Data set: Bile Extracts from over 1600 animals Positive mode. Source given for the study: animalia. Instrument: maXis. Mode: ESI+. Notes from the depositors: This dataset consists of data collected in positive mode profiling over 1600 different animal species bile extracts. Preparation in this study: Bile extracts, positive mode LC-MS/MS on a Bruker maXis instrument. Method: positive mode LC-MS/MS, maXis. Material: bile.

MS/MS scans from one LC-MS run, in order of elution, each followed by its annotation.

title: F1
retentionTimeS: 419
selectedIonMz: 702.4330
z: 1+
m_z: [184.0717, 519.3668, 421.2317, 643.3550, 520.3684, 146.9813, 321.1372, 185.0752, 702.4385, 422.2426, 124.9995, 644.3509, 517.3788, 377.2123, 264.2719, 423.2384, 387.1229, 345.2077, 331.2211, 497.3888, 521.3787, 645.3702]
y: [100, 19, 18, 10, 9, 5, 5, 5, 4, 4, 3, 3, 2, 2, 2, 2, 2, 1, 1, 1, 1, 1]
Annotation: The ion is C34H66NNaO10P+. Estimated probability 0.97.
Assigned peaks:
643.3550 C31H57NaO10P+
146.9813 C2H5NaO4P+

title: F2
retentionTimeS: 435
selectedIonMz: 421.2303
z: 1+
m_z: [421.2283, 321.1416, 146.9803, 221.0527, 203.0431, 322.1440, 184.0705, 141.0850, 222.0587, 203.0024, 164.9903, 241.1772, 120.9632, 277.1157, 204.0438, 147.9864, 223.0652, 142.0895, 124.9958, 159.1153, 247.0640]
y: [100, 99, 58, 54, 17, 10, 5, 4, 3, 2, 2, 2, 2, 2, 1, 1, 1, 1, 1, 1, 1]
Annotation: Likely formula C18H39O7P ([M+Na]+, ion C18H39NaO7P+). Likely class: Organic phosphoric acids and derivatives. Estimated probability 0.99.
Assigned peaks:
421.2283 C18H39NaO7P+ (precursor)
321.1416 C12H27NaO6P+
221.0527 C6H15NaO5P+
203.0431 C6H13NaO4P+
146.9803 C2H5NaO4P+
Chance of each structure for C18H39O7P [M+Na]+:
0.17 Tri(butoxyethyl)phosphate, CCCCOCCOP(=O)(OCCOCCCC)OCCOCCCC
0.83 none of these

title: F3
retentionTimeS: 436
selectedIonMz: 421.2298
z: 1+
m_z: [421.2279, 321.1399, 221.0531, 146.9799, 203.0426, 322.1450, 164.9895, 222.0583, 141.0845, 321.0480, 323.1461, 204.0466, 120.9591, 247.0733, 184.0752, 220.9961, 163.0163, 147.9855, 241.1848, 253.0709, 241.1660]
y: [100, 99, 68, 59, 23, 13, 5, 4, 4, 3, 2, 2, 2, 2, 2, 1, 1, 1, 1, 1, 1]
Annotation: Likely formula C18H39O7P ([M+Na]+, ion C18H39NaO7P+). Estimated probability 0.99.
Assigned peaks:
421.2279 C18H39NaO7P+ (precursor)
321.1399 C12H27NaO6P+
221.0531 C6H15NaO5P+
203.0426 C6H13NaO4P+
146.9799 C2H5NaO4P+
Chance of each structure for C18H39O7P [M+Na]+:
0.17 Tri(butoxyethyl)phosphate, CCCCOCCOP(=O)(OCCOCCCC)OCCOCCCC
0.83 none of these

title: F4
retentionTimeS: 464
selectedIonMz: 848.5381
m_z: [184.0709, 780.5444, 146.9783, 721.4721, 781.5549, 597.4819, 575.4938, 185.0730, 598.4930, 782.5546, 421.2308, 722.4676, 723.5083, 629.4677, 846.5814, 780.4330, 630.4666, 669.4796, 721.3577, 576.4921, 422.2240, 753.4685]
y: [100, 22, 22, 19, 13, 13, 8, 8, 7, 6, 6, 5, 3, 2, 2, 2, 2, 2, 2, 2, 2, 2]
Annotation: Unknown.

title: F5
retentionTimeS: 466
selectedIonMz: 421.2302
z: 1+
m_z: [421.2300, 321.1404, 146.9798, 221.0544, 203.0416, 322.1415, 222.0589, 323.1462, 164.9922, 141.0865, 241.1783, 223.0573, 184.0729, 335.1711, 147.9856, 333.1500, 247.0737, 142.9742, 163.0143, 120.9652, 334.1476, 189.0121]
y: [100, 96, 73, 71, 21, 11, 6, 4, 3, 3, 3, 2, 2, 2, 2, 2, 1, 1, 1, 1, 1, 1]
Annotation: Likely formula C18H39O7P ([M+Na]+, ion C18H39NaO7P+). Likely class: Organic phosphoric acids and derivatives. Estimated probability 0.99.
Assigned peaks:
421.2300 C18H39NaO7P+ (precursor)
321.1404 C12H27NaO6P+
203.0416 C6H13NaO4P+
146.9798 C2H5NaO4P+
Chance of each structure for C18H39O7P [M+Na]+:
0.17 Tri(butoxyethyl)phosphate, CCCCOCCOP(=O)(OCCOCCCC)OCCOCCCC
0.83 none of these

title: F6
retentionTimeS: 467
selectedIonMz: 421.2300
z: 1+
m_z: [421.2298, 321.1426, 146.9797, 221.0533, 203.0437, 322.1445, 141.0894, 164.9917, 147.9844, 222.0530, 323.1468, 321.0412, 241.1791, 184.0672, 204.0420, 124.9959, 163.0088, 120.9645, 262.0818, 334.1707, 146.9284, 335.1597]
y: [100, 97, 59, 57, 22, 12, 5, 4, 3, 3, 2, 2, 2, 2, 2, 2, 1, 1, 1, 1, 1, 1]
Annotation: Likely formula C18H39O7P ([M+Na]+, ion C18H39NaO7P+). Likely class: Organic phosphoric acids and derivatives. Estimated probability 0.99.
Assigned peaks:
421.2298 C18H39NaO7P+ (precursor)
321.1426 C12H27NaO6P+
221.0533 C6H15NaO5P+
146.9797 C2H5NaO4P+
141.0894 C8H13O2+
Chance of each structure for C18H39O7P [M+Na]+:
0.17 Tri(butoxyethyl)phosphate, CCCCOCCOP(=O)(OCCOCCCC)OCCOCCCC
0.83 none of these

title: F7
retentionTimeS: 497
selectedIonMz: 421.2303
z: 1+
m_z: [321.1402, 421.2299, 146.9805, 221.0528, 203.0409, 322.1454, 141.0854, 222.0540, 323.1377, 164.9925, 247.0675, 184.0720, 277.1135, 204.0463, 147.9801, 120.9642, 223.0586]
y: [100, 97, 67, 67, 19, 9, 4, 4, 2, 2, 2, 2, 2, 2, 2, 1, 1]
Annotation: The ion is C18H39NaO7P+. Likely class: Organic phosphoric acids and derivatives. Estimated probability 1.00.
Assigned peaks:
421.2299 C18H39NaO7P+ (precursor)
321.1402 C12H27NaO6P+
221.0528 C6H15NaO5P+
146.9805 C2H5NaO4P+

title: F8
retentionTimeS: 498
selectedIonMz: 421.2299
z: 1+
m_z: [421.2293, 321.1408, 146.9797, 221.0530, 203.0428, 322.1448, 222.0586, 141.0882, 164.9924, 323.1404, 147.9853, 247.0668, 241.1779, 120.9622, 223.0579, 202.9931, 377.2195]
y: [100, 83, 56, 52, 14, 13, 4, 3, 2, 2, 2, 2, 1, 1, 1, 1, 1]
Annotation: Likely formula C18H39O7P ([M+Na]+, ion C18H39NaO7P+). Likely class: Organic phosphoric acids and derivatives. Estimated probability 0.99.
Assigned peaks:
421.2293 C18H39NaO7P+ (precursor)
321.1408 C12H27NaO6P+
221.0530 C6H15NaO5P+
203.0428 C6H13NaO4P+
146.9797 C2H5NaO4P+
Chance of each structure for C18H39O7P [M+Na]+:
0.17 Tri(butoxyethyl)phosphate, CCCCOCCOP(=O)(OCCOCCCC)OCCOCCCC
0.83 none of these

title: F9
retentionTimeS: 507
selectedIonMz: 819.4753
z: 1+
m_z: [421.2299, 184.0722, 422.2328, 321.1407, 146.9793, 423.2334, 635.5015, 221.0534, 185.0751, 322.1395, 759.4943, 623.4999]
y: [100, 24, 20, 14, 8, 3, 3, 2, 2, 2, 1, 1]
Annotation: The ion is C36H78NaO14P2+. Likely class: Organic phosphoric acids and derivatives. Estimated probability 0.97.
Assigned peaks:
321.1407 C12H27NaO6P+

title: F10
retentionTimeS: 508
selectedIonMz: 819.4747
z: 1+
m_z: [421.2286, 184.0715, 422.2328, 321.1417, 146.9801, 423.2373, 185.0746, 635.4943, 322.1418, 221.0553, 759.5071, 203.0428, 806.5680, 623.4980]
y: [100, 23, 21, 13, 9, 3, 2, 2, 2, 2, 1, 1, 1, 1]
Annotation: The ion is C36H78NaO14P2+. Likely class: Organic phosphoric acids and derivatives. Estimated probability 0.97.

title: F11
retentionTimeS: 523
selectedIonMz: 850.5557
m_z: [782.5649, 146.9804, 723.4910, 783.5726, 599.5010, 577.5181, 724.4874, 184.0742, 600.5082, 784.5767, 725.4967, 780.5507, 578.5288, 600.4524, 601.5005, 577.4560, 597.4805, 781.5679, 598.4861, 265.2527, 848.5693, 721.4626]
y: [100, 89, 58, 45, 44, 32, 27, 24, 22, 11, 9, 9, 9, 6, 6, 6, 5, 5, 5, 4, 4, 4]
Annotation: No confident match or formula.

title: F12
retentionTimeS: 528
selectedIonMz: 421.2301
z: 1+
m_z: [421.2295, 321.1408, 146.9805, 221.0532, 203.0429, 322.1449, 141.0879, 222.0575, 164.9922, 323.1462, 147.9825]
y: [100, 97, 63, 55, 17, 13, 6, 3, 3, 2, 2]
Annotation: Likely formula C18H39O7P ([M+Na]+, ion C18H39NaO7P+). Estimated probability 1.00.
Assigned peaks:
421.2295 C18H39NaO7P+ (precursor)
321.1408 C12H27NaO6P+
221.0532 C6H15NaO5P+
203.0429 C6H13NaO4P+
146.9805 C2H5NaO4P+
141.0879 C6H14NaO2+
Chance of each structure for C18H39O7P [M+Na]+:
0.17 Tri(butoxyethyl)phosphate, CCCCOCCOP(=O)(OCCOCCCC)OCCOCCCC
0.83 none of these

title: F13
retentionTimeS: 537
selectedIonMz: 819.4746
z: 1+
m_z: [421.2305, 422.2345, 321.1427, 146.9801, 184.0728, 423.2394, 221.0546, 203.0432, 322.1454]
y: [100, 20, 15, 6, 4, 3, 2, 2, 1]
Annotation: The ion is C36H78NaO14P2+. Likely class: Organic phosphoric acids and derivatives. Estimated probability 0.99.

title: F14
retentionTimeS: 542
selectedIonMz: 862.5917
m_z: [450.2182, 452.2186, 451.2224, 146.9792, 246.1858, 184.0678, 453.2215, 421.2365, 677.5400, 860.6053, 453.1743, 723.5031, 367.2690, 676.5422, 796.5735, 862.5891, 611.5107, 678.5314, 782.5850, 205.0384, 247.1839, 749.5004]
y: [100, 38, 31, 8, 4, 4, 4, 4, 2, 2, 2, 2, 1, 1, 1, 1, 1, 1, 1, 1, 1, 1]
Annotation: No annotation.

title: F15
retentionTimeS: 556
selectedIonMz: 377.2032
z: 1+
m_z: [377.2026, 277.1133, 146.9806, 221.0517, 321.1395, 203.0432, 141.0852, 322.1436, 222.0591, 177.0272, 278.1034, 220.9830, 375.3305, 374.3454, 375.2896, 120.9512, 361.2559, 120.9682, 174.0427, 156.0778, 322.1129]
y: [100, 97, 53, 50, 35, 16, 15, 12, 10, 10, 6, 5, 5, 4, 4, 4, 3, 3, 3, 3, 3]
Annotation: Likely formula C16H35O6P ([M+Na]+, ion C16H35NaO6P+). Likely class: Organic phosphoric acids and derivatives. Estimated probability 0.98.
Assigned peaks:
377.2026 C16H35NaO6P+ (precursor)
321.1395 C12H27NaO6P+
277.1133 C10H23NaO5P+
221.0517 C6H15NaO5P+
203.0432 C6H13NaO4P+
177.0272 C4H11NaO4P+
146.9806 C2H5NaO4P+
Chance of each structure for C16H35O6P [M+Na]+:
0.22 CCCCOCCOP(=O)(OCCCC)OCCOCCCC (in silico)
0.78 none of these

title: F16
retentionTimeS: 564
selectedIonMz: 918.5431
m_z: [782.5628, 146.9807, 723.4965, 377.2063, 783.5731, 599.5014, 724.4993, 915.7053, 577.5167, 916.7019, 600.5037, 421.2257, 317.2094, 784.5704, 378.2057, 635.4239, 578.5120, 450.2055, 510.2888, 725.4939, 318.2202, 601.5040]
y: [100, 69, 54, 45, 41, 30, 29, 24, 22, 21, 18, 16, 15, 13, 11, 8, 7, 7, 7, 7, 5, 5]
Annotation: Unassigned.

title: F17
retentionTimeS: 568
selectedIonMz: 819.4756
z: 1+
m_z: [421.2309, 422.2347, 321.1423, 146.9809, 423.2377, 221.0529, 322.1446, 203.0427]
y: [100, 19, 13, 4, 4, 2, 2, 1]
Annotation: The ion is C36H78NaO14P2+. Likely class: Organic phosphoric acids and derivatives. Estimated probability 0.99.

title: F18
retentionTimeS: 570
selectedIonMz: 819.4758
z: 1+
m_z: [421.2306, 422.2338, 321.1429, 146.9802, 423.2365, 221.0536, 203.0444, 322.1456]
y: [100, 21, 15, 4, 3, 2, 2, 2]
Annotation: The ion is C36H78NaO14P2+. Likely class: Organic phosphoric acids and derivatives. Estimated probability 0.99.

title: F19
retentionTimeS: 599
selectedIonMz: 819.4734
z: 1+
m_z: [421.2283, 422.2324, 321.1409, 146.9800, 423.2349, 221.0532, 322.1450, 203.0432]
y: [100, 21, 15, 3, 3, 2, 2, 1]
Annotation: The ion is C36H78NaO14P2+. Estimated probability 0.99.
Assigned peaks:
321.1409 C12H27NaO6P+

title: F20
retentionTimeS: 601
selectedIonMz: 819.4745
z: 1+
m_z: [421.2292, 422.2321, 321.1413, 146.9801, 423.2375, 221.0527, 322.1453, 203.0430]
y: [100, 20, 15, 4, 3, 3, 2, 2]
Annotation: The ion is C36H78NaO14P2+. Likely class: Organic phosphoric acids and derivatives. Estimated probability 0.99.

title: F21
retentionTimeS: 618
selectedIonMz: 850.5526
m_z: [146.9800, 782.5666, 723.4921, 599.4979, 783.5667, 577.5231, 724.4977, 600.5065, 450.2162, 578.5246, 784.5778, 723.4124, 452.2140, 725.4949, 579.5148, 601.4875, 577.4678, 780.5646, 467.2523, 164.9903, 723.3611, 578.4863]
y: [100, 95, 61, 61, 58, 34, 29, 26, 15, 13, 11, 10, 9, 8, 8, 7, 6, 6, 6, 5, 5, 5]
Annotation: No confident match or formula.

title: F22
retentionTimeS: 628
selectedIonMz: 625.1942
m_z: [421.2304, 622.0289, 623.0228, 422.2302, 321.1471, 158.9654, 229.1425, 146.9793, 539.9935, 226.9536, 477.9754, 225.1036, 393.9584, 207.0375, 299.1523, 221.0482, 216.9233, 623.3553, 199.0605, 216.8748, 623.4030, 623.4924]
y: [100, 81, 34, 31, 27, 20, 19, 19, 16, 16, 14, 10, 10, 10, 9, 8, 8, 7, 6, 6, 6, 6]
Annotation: No confident match or formula.

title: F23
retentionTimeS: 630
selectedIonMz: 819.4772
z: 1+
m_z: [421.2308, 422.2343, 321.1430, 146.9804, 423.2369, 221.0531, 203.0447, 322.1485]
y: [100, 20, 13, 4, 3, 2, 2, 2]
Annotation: The ion is C36H78NaO14P2+. Likely class: Organic phosphoric acids and derivatives. Estimated probability 0.99.

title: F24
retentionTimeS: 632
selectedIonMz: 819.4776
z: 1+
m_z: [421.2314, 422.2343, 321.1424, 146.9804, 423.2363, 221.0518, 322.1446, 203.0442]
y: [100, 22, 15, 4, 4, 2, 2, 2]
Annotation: The ion is C36H78NaO14P2+. Likely class: Organic phosphoric acids and derivatives. Estimated probability 0.99.

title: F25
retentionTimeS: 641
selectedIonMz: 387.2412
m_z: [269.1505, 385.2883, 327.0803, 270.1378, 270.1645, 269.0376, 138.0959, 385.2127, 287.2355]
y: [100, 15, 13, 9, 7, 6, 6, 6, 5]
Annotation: Unassigned.
